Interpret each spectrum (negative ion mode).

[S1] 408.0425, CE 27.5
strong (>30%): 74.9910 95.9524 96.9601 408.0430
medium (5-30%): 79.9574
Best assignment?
[M-H]-, C14H19NO9S2, O=S(=O)(O)ON=C(Cc1ccccc1)SC1OC(CO)C(O)C(O)C1O, Benzyl glucosinolate [level 2].
Peak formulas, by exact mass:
  408.0430 = precursor
  96.9601 = HO4S- hydrogen sulfate
  74.9910 = C2H3OS-

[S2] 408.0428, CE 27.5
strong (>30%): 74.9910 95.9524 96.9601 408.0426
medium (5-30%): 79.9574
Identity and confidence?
Level 2: Benzyl glucosinolate | C14H19NO9S2 | [M-H]- | O=S(=O)(O)ON=C(Cc1ccccc1)SC1OC(CO)C(O)C(O)C1O.
Peak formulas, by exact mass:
  408.0426 = precursor
  96.9601 = HO4S- hydrogen sulfate
  74.9910 = C2H3OS-

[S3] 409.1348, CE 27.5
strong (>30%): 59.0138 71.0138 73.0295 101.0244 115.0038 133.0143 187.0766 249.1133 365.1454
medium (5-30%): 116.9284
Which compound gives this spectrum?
Best ion formula, uncertain: C16H25O12-.
Peak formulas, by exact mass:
  365.1454 = C15H25O10- (loss of CO2)
  249.1133 = C14H17O4- (loss of C2H8O8)
  187.0766 = C12H11O2-
  133.0143 = C4H5O5-
  115.0038 = C4H3O4-
  101.0244 = C4H5O3-
  73.0295 = C3H5O2-
  71.0138 = C3H3O2-
  59.0138 = C2H3O2-

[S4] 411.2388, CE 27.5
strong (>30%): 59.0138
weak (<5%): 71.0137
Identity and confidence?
Composition C22H35O7-; not identified further.
Peak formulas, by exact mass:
  71.0137 = C3H3O2-
  59.0138 = C2H3O2-

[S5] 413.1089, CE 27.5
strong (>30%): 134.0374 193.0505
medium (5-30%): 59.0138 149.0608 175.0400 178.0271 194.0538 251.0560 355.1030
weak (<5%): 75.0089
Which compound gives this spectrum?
Likely formula C18H22O11 ([M-H]-, ion C18H21O11-).
Peak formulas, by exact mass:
  251.0560 = C12H11O6- (loss of C6H10O5)
  193.0505 = C10H9O4-
  178.0271 = C9H6O4-•
  175.0400 = C10H7O3-
  149.0608 = C9H9O2-
  134.0374 = C8H6O2-•
  75.0089 = C2H3O3-
  59.0138 = C2H3O2-

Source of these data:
Organism listed for the study: Adiantum capillus-veneris
MS platform: Q Exactive
Title: Reference metabolome of Adiantum capillus-veneris, several tissues, redundant spectra removed
